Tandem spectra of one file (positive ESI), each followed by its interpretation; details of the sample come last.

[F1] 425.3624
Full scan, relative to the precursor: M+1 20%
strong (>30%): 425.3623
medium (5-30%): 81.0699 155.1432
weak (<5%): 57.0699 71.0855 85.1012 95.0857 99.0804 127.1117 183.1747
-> Composition C26H49O4+; not identified further. May be an in-source fragment. RT 1070 s. CE 23.
Annotated peaks: 57.0699 C4H9+ | 71.0855 C5H11+ | 81.0699 C6H9+ | 85.1012 C6H13+ | 95.0857 C7H11+ | 99.0804 C6H11O+ | 127.1117 C8H15O+ | 155.1432 C10H19O+ | 183.1747 C12H23O+ | 425.3623 precursor

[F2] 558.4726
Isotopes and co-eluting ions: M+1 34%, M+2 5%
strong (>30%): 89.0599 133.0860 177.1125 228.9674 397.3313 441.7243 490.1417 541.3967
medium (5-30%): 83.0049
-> Ion C32H64NO6+, likely [M+NH4]+ of C32H60O6; structure open. RT 1070 s. CE 23.
Annotated peaks: 397.3313 C24H45O4+

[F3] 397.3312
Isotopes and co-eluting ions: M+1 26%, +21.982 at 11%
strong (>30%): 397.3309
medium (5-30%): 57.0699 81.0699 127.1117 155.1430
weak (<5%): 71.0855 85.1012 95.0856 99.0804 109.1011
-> Composition C24H45O4+; not identified further. May be an in-source fragment. RT 1070 s. CE 23.
Annotated peaks: 57.0699 C4H9+ | 71.0855 C5H11+ | 81.0699 C6H9+ | 85.1012 C6H13+ | 95.0856 C7H11+ | 99.0804 C6H11O+ | 109.1011 C8H13+ | 127.1117 C8H15O+ | 155.1430 C10H19O+ | 397.3309 precursor

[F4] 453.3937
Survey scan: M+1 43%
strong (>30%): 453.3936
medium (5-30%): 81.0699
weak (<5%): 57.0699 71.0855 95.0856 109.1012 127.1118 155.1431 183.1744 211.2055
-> Composition C28H53O4+; not identified further. May be an in-source fragment. RT 1071 s. CE 23.
Annotated peaks: 57.0699 C4H9+ | 71.0855 C5H11+ | 81.0699 C6H9+ | 95.0856 C7H11+ | 109.1012 C8H13+ | 127.1118 C8H15O+ | 155.1431 C10H19O+ | 183.1744 C12H23O+ | 211.2055 C14H27O+ | 453.3936 precursor

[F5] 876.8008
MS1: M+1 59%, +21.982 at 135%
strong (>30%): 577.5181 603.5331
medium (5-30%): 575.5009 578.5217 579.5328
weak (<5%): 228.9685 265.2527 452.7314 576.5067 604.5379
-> Lipid: TG 52:2 (C55H102O6, [M+NH4]+). RT 1071 s. CE 23.
Annotated peaks: 577.5181 C37H69O4+ | 579.5328 C37H71O4+ | 603.5331 C39H71O4+

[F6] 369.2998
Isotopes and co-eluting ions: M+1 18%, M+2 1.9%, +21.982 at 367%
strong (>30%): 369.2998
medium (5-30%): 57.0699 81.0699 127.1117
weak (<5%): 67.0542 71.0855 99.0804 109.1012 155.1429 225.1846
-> Composition C22H41O4+; not identified further. Likely class: Fatty Acyls. RT 1079 s. CE 23.
Annotated peaks: 57.0699 C4H9+ | 67.0542 C5H7+ | 71.0855 C5H11+ | 81.0699 C6H9+ | 99.0804 C6H11O+ | 109.1012 C8H13+ | 127.1117 C8H15O+ | 155.1429 C10H19O+ | 225.1846 C14H25O2+ | 369.2998 precursor

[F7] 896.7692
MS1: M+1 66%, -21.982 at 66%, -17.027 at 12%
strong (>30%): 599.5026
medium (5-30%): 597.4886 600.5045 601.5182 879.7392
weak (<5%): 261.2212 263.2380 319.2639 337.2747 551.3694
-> [M+NH4]+ of TG 54:6, C57H98O6 (rule-based lipid annotation). RT 1080 s. CE 23.
Annotated peaks: 597.4886 C39H65O4+ | 599.5026 C39H67O4+ | 601.5182 C39H69O4+

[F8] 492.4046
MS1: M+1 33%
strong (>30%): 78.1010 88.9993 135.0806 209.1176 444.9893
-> Composition C30H54NO4+; not identified further. RT 1080 s. CE 23.
Annotated peaks: 135.0806 C9H11O+ | 209.1176 C12H17O3+

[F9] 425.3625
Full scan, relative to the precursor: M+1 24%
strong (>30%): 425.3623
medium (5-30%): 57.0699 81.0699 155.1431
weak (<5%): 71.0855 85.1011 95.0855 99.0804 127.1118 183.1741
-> Composition C26H49O4+; not identified further. May be an in-source fragment. RT 1080 s. CE 23.
Annotated peaks: 57.0699 C4H9+ | 71.0855 C5H11+ | 81.0699 C6H9+ | 85.1011 C6H13+ | 95.0855 C7H11+ | 99.0804 C6H11O+ | 127.1118 C8H15O+ | 155.1431 C10H19O+ | 183.1741 C12H23O+ | 425.3623 precursor

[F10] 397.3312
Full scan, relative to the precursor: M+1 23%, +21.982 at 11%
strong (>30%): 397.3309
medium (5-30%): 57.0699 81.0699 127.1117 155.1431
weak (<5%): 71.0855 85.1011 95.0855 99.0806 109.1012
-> Composition C24H45O4+; not identified further. Likely class: Fatty Acyls. May be an in-source fragment. RT 1081 s. CE 23.
Annotated peaks: 57.0699 C4H9+ | 71.0855 C5H11+ | 81.0699 C6H9+ | 85.1011 C6H13+ | 95.0855 C7H11+ | 99.0806 C6H11O+ | 109.1012 C8H13+ | 127.1117 C8H15O+ | 155.1431 C10H19O+ | 397.3309 precursor

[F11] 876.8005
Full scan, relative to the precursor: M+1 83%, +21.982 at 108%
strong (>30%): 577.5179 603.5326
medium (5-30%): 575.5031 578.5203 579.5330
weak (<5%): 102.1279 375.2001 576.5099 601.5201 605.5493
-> Level 3: TG 52:2 | C55H102O6 | [M+NH4]+. RT 1084 s. CE 23.
Annotated peaks: 575.5031 C37H67O4+ | 577.5179 C37H69O4+ | 579.5330 C37H71O4+

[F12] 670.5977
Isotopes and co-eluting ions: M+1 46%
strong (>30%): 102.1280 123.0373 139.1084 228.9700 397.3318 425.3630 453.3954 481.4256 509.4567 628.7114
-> Composition C40H80NO6+; not identified further. RT 1088 s. CE 23.
Annotated peaks: 397.3318 C24H45O4+ | 425.3630 C26H49O4+ | 481.4256 C30H57O4+ | 509.4567 C32H61O4+

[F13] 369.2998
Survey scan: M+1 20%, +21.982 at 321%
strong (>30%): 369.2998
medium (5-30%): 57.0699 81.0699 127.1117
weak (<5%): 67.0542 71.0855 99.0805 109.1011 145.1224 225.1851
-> Composition C22H41O4+; not identified further. Likely class: Fatty Acyls. May be an in-source fragment. RT 1089 s. CE 23.
Annotated peaks: 57.0699 C4H9+ | 67.0542 C5H7+ | 71.0855 C5H11+ | 81.0699 C6H9+ | 99.0805 C6H11O+ | 109.1011 C8H13+ | 127.1117 C8H15O+ | 225.1851 C14H25O2+ | 369.2998 precursor

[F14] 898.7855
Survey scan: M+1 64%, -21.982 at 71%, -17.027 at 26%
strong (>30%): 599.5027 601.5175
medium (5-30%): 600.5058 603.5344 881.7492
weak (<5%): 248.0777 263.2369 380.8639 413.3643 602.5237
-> Level 3: TG 54:5 | C57H100O6 | [M+NH4]+. Only the total of carbons and double bonds is known. RT 1090 s. CE 23.
Annotated peaks: 599.5027 C39H67O4+ | 601.5175 C39H69O4+ | 603.5344 C39H71O4+

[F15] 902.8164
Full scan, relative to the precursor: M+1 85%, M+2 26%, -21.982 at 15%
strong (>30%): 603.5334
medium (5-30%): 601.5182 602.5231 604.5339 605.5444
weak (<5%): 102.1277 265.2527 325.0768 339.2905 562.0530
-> Lipid: TG 54:3 (C57H104O6, [M+NH4]+). RT 1090 s. CE 23.
Annotated peaks: 601.5182 C39H69O4+ | 603.5334 C39H71O4+

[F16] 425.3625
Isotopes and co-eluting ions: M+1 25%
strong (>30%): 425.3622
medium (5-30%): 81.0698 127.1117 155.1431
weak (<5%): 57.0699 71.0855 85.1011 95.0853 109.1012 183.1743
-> Composition C26H49O4+; not identified further. May be an in-source fragment. RT 1091 s. CE 23.
Annotated peaks: 57.0699 C4H9+ | 71.0855 C5H11+ | 81.0698 C6H9+ | 85.1011 C6H13+ | 95.0853 C7H11+ | 109.1012 C8H13+ | 127.1117 C8H15O+ | 155.1431 C10H19O+ | 183.1743 C12H23O+ | 425.3622 precursor

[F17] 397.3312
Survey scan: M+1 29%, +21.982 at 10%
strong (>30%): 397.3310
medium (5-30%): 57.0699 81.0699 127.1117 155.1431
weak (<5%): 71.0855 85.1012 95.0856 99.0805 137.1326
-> Composition C24H45O4+; not identified further. Likely class: Fatty Acyls. RT 1092 s. CE 23.
Annotated peaks: 57.0699 C4H9+ | 71.0855 C5H11+ | 81.0699 C6H9+ | 85.1012 C6H13+ | 95.0856 C7H11+ | 99.0805 C6H11O+ | 127.1117 C8H15O+ | 137.1326 C10H17+ | 155.1431 C10H19O+ | 397.3310 precursor

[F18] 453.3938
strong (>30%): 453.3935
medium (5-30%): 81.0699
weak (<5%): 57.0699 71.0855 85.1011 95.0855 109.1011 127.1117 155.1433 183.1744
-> Composition C28H53O4+; not identified further. May be an in-source fragment. RT 1093 s. CE 23.
Annotated peaks: 57.0699 C4H9+ | 71.0855 C5H11+ | 81.0699 C6H9+ | 85.1011 C6H13+ | 95.0855 C7H11+ | 109.1011 C8H13+ | 127.1117 C8H15O+ | 155.1433 C10H19O+ | 183.1744 C12H23O+ | 453.3935 precursor

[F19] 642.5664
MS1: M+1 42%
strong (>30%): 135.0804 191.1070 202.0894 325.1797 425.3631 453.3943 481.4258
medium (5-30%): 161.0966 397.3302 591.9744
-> Best ion formula, uncertain: C38H76NO6+. RT 1094 s. CE 23.
Annotated peaks: 135.0804 C9H11O+ | 161.0966 C11H13O+ | 191.1070 C12H15O2+ | 397.3302 C24H45O4+ | 425.3631 C26H49O4+ | 453.3943 C28H53O4+ | 481.4258 C30H57O4+

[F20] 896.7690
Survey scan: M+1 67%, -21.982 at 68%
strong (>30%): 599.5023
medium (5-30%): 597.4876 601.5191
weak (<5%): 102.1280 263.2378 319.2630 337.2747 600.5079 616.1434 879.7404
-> Lipid: TG 54:6 (C57H98O6, [M+NH4]+). RT 1095 s. CE 23.
Annotated peaks: 597.4876 C39H65O4+ | 599.5023 C39H67O4+ | 601.5191 C39H69O4+

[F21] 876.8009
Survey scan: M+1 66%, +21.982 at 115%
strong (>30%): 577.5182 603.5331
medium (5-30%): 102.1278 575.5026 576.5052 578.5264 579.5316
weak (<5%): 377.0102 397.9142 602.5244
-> [M+NH4]+ of TG 52:2, C55H102O6 (rule-based lipid annotation). RT 1097 s. CE 23.
Annotated peaks: 102.1278 C6H16N+ | 575.5026 C37H67O4+ | 577.5182 C37H69O4+ | 603.5331 C39H71O4+

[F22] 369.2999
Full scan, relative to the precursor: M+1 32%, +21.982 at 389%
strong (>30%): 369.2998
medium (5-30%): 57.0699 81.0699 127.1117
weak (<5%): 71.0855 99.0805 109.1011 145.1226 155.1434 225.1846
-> Composition C22H41O4+; not identified further. RT 1100 s. CE 23.
Annotated peaks: 57.0699 C4H9+ | 71.0855 C5H11+ | 81.0699 C6H9+ | 99.0805 C6H11O+ | 109.1011 C8H13+ | 127.1117 C8H15O+ | 155.1434 C10H19O+ | 225.1846 C14H25O2+ | 369.2998 precursor

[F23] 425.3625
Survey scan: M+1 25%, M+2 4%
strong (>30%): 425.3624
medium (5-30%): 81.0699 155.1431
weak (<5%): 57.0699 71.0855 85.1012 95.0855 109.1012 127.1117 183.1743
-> Composition C26H49O4+; not identified further. May be an in-source fragment. RT 1102 s. CE 23.
Annotated peaks: 57.0699 C4H9+ | 71.0855 C5H11+ | 81.0699 C6H9+ | 85.1012 C6H13+ | 95.0855 C7H11+ | 109.1012 C8H13+ | 127.1117 C8H15O+ | 155.1431 C10H19O+ | 183.1743 C12H23O+ | 425.3624 precursor

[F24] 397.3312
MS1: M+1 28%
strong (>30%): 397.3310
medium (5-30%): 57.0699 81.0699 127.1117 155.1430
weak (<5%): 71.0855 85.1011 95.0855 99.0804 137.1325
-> Composition C24H45O4+; not identified further. May be an in-source fragment. RT 1102 s. CE 23.
Annotated peaks: 57.0699 C4H9+ | 71.0855 C5H11+ | 81.0699 C6H9+ | 85.1011 C6H13+ | 95.0855 C7H11+ | 99.0804 C6H11O+ | 127.1117 C8H15O+ | 137.1325 C10H17+ | 155.1430 C10H19O+ | 397.3310 precursor

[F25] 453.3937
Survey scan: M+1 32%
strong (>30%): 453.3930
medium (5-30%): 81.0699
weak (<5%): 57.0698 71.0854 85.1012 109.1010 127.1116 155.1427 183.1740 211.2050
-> Composition C28H53O4+; not identified further. May be an in-source fragment. RT 1104 s. CE 23.
Annotated peaks: 57.0698 C4H9+ | 71.0854 C5H11+ | 81.0699 C6H9+ | 85.1012 C6H13+ | 109.1010 C8H13+ | 127.1116 C8H15O+ | 155.1427 C10H19O+ | 183.1740 C12H23O+ | 211.2050 C14H27O+ | 453.3930 precursor

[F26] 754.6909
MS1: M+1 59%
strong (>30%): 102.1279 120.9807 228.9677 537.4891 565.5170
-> Composition C46H92NO6+; not identified further. Likely class: Glycerolipids. RT 1105 s. CE 23.
Annotated peaks: 537.4891 C34H65O4+

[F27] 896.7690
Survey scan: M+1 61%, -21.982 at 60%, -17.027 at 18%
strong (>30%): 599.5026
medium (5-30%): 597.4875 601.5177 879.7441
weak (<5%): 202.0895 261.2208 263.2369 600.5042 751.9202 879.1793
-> Lipid: TG 54:6 (C57H98O6, [M+NH4]+). RT 1107 s. CE 23.
Annotated peaks: 263.2369 C18H31O+ | 597.4875 C39H65O4+ | 599.5026 C39H67O4+ | 601.5177 C39H69O4+ | 879.7441 C57H99O6+ (NH3 lost)

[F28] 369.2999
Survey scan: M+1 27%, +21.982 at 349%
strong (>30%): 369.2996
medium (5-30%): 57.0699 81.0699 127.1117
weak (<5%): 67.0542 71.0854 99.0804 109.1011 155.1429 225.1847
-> Composition C22H41O4+; not identified further. May be an in-source fragment. RT 1111 s. CE 23.
Annotated peaks: 57.0699 C4H9+ | 67.0542 C5H7+ | 71.0854 C5H11+ | 81.0699 C6H9+ | 99.0804 C6H11O+ | 109.1011 C8H13+ | 127.1117 C8H15O+ | 155.1429 C10H19O+ | 225.1847 C14H25O2+ | 369.2996 precursor

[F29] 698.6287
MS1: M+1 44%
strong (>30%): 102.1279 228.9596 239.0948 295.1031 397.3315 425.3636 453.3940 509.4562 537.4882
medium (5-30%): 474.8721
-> Composition C42H84NO6+; not identified further. Likely class: Glycerolipids. RT 1112 s. CE 23.
Annotated peaks: 397.3315 C24H45O4+ | 425.3636 C26H49O4+ | 453.3940 C28H53O4+ | 509.4562 C32H61O4+ | 537.4882 C34H65O4+

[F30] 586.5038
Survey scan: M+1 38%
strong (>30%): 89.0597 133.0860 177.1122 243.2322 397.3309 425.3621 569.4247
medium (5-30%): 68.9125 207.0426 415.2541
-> Best ion formula, uncertain: C34H68NO6+. RT 1112 s. CE 23.
Annotated peaks: 243.2322 C15H31O2+ | 397.3309 C24H45O4+ | 425.3621 C26H49O4+

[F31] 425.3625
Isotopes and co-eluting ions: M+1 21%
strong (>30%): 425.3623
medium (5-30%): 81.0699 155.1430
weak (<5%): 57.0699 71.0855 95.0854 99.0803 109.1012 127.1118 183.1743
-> Composition C26H49O4+; not identified further. May be an in-source fragment. RT 1112 s. CE 23.
Annotated peaks: 57.0699 C4H9+ | 71.0855 C5H11+ | 81.0699 C6H9+ | 95.0854 C7H11+ | 99.0803 C6H11O+ | 109.1012 C8H13+ | 127.1118 C8H15O+ | 155.1430 C10H19O+ | 183.1743 C12H23O+ | 425.3623 precursor

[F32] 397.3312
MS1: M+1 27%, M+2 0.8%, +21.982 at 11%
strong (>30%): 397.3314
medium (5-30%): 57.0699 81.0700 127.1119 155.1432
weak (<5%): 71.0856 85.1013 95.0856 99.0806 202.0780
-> Composition C24H45O4+; not identified further. May be an in-source fragment. RT 1113 s. CE 23.
Annotated peaks: 57.0699 C4H9+ | 71.0856 C5H11+ | 81.0700 C6H9+ | 85.1013 C6H13+ | 95.0856 C7H11+ | 99.0806 C6H11O+ | 127.1119 C8H15O+ | 155.1432 C10H19O+ | 397.3314 precursor

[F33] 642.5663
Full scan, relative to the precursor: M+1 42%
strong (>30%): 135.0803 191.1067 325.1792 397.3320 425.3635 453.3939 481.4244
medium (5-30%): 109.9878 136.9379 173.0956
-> Composition C38H76NO6+; not identified further. RT 1116 s. CE 23.
Annotated peaks: 135.0803 C9H11O+ | 173.0956 C12H13O+ | 191.1067 C12H15O2+ | 397.3320 C24H45O4+ | 425.3635 C26H49O4+ | 453.3939 C28H53O4+ | 481.4244 C30H57O4+

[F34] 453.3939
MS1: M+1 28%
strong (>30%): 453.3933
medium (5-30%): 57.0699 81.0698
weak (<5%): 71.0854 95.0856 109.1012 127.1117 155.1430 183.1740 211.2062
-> Composition C28H53O4+; not identified further. May be an in-source fragment. RT 1116 s. CE 23.
Annotated peaks: 57.0699 C4H9+ | 71.0854 C5H11+ | 81.0698 C6H9+ | 95.0856 C7H11+ | 109.1012 C8H13+ | 127.1117 C8H15O+ | 155.1430 C10H19O+ | 183.1740 C12H23O+ | 211.2062 C14H27O+ | 453.3933 precursor

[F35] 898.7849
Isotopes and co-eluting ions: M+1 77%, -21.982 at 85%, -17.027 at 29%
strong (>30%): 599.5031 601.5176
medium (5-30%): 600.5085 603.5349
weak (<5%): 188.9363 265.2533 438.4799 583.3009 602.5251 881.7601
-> [M+NH4]+ of TG 54:5, C57H100O6 (rule-based lipid annotation). RT 1118 s. CE 23.
Annotated peaks: 599.5031 C39H67O4+ | 601.5176 C39H69O4+ | 603.5349 C39H71O4+ | 881.7601 C57H101O6+ (NH3 lost)

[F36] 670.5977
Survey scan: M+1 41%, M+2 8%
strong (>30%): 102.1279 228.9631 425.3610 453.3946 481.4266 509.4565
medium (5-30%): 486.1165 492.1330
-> Composition C40H80NO6+; not identified further. Likely class: Glycerolipids. RT 1120 s. CE 23.
Annotated peaks: 453.3946 C28H53O4+ | 481.4266 C30H57O4+ | 509.4565 C32H61O4+

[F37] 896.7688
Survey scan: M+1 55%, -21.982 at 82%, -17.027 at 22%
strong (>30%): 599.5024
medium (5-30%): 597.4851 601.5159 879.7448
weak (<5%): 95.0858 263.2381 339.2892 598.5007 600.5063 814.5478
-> Level 3: TG 54:6 | C57H98O6 | [M+NH4]+. Only the total of carbons and double bonds is known. RT 1120 s. CE 23.
Annotated peaks: 599.5024 C39H67O4+ | 879.7448 C57H99O6+ (NH3 lost)

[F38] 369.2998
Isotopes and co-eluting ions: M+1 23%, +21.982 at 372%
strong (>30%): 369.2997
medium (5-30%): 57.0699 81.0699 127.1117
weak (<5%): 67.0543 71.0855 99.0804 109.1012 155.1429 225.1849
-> Composition C22H41O4+; not identified further. May be an in-source fragment. RT 1121 s. CE 23.
Annotated peaks: 57.0699 C4H9+ | 67.0543 C5H7+ | 71.0855 C5H11+ | 81.0699 C6H9+ | 99.0804 C6H11O+ | 109.1012 C8H13+ | 127.1117 C8H15O+ | 155.1429 C10H19O+ | 225.1849 C14H25O2+ | 369.2997 precursor

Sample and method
Organism: Homo sapiens
MS platform: Thermo Orbitrap Exploris 240
Sample: material: cultured fibroblast cells; strain: HFF-hTERT fibroblasts; treatment: HCMV infection (TB40/E-GFP); time: 72 hours post infection; sample source: Primary human fibroblast cells (HFF); chromatography: Reversed phase; Phenomenex Kinetex C18 (100 x 2.1mm,2.6um)
Data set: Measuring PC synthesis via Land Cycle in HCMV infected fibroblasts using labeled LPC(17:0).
